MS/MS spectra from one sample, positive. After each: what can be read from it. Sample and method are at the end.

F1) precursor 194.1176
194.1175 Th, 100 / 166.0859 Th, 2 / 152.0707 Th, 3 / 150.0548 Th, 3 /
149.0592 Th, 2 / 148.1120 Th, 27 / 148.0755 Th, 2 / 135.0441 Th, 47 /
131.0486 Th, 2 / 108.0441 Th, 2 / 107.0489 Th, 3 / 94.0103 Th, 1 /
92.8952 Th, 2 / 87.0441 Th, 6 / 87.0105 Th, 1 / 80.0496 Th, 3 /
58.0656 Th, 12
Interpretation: Likely formula C11H15NO2 ([M+H]+, ion C11H16NO2+). Confidence 0.98. tR 0.7 min.
Candidates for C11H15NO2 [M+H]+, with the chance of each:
- 2-phenyl-2-(propylamino)acetic acid, CCCNC(C(=O)O)c1ccccc1: 0.22
- 2-phenyl-2-(propan-2-ylamino)acetic acid, CC(C)NC(C(=O)O)c1ccccc1: 0.04
- something else: 0.74
Peak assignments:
- 58.0656 C3H8N+
- 80.0496 C5H6N+
- 87.0441 C4H7O2+
- 107.0489 C7H7O+ (C4H9NO lost)
- 131.0486 C9H7O+ (C2H9NO lost)
- 135.0441 C8H7O2+ (C3H9N lost)
- 148.1120 C10H14N+ (CH2O2 lost)
- 150.0548 C8H8NO2+ (C3H8 lost)
- 152.0707 C8H10NO2+ (C3H6 lost)
- 166.0859 C9H12NO2+ (C2H4 lost)
- 194.1175 precursor

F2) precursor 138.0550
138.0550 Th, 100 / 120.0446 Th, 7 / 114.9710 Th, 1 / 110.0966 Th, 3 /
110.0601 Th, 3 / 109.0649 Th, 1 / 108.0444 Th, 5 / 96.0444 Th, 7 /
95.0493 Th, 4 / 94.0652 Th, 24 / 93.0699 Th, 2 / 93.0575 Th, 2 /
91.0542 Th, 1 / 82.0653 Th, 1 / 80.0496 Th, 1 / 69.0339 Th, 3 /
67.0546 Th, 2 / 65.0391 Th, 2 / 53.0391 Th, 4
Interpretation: Ion formula C7H8NO2+; adduct and structure open. Confidence 1.00. tR 0.7 min.
Peak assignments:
- 53.0391 C4H5+ (C3H3NO2 lost)
- 65.0391 C5H5+ (C2H3NO2 lost)
- 67.0546 C5H7+ (C2HNO2 lost)
- 69.0339 C4H5O+ (C3H3NO lost)
- 94.0652 C6H8N+ (CO2 lost)
- 95.0493 C6H7O+ (HNCO lost)
- 96.0444 C5H6NO+ (C2H2O lost)
- 108.0444 C6H6NO+ (CH2O lost)
- 110.0601 C6H8NO+ (CO lost)
- 120.0446 C7H6NO+ (H2O lost)
- 138.0550 precursor

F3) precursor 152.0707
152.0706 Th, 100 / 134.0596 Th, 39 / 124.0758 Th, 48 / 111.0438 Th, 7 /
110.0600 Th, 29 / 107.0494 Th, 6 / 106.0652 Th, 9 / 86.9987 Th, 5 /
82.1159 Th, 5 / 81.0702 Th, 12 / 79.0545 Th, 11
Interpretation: Ion formula C8H10NO2+; adduct and structure open. Confidence 1.00. tR 0.7 min.
Candidates, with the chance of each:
- pyridoxine, Cc1ncc(CO)c(CO)c1O as [M+H-H2O]+: 0.30
- 4,5,6,7-tetrahydroisoindole-1,3-dione, O=C1NC(=O)C2=C1CCCC2 as [M+H]+: 0.06
- something else: 0.64
Peak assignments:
- 79.0545 C6H7+ (C2H3NO2 lost)
- 81.0702 C6H9+ (C2HNO2 lost)
- 106.0652 C7H8N+ (CH2O2 lost)
- 107.0494 C7H7O+ (CH3NO lost)
- 110.0600 C6H8NO+ (C2H2O lost)
- 111.0438 C6H7O2+ (C2H3N lost)
- 124.0758 C7H10NO+ (CO lost)
- 134.0596 C8H8NO+ (H2O lost)
- 152.0706 precursor

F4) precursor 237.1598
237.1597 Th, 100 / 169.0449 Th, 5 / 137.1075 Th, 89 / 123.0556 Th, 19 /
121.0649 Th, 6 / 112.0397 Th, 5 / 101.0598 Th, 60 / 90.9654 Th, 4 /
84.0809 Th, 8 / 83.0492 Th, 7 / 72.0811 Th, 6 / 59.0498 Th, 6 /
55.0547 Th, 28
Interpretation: Ion formula C13H21N2O2+; adduct and structure open. Confidence 0.98. tR 0.7 min.
Peak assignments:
- 55.0547 C4H7+
- 59.0498 C3H7O+
- 72.0811 C4H10N+
- 83.0492 C5H7O+
- 84.0809 C5H10N+
- 101.0598 C5H9O2+
- 112.0397 C5H6NO2+
- 121.0649 C8H9O+
- 123.0556 C6H7N2O+
- 137.1075 C8H13N2+
- 237.1597 precursor

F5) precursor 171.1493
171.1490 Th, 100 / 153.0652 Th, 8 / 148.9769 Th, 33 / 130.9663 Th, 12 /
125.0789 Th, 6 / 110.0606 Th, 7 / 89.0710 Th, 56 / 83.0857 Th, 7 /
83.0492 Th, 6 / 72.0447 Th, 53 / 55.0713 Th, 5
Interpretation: Likely formula C9H18N2O ([M+H]+, ion C9H19N2O+). Confidence 0.95. tR 0.7 min.
Candidates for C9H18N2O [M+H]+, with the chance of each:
- 3-Cyclohexyl-1,1-dimethylurea, CN(C)C(=O)NC1CCCCC1: 0.27
- something else: 0.73
Peak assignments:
- 72.0447 C3H6NO+ (C6H13N lost)
- 83.0492 C5H7O+ (C4H12N2 lost)
- 83.0857 C6H11+ (C3H8N2O lost)
- 89.0710 C3H9N2O+ (C6H10 lost)
- 171.1490 precursor

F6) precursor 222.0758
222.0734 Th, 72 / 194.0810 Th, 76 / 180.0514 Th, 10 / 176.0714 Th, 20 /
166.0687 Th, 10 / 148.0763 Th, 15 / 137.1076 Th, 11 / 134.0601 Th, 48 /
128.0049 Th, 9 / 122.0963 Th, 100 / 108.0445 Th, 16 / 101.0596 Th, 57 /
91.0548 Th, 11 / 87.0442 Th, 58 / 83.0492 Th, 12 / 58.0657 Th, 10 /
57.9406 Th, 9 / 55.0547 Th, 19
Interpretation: Ion formula C11H12NO4+; adduct and structure open. Confidence 1.00. tR 0.8 min.
Peak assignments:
- 55.0547 C4H7+
- 58.0657 C3H8N+
- 83.0492 C5H7O+
- 87.0442 C4H7O2+
- 91.0548 C7H7+
- 101.0596 C5H9O2+
- 108.0445 C6H6NO+
- 122.0963 C8H12N+ (C3O4 lost)
- 134.0601 C8H8NO+ (C3H4O3 lost)
- 148.0763 C9H10NO+ (C2H2O3 lost)
- 176.0714 C10H10NO2+ (CH2O2 lost)
- 194.0810 C10H12NO3+ (CO lost)

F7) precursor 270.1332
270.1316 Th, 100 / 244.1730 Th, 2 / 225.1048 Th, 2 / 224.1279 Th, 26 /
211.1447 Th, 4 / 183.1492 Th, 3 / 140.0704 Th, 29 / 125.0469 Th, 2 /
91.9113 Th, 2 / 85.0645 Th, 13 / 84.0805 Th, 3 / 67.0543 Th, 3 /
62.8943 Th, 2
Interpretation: Unassigned. tR 0.9 min.

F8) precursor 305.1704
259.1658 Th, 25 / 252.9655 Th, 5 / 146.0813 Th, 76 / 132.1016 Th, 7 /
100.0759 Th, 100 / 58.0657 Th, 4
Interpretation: Likely formula C13H24N2O6 ([M+H]+, ion C13H25N2O6+). Class: Carboxylic acids and derivatives. Confidence 0.97. tR 1.0 min.
Candidates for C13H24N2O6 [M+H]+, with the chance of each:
- CCC(C)C(NC(=O)C(NC(C)C(=O)O)C(C)O)C(=O)O (in silico): 0.05
- CCC(C)C(NC(=O)C(C)NC(C(=O)O)C(C)O)C(=O)O (in silico): 0.05
- something else: 0.90
Peak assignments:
- 58.0657 C3H8N+
- 100.0759 C5H10NO+
- 132.1016 C6H14NO2+
- 146.0813 C6H12NO3+
- 259.1658 C12H23N2O4+ (CH2O2 lost)

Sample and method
Source: Mus musculus
MS platform: Q Exactive
Social defeat: SHC
Latitude and longitude as deposited: 40.10 N, 107.25 W
Material: feces
Setting: normal light:dark cycle
Strain: C57BL/6N
Method: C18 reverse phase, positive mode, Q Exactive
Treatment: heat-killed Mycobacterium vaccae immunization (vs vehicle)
Time: day 48
Data set: ONR Primary - Stool
Accession: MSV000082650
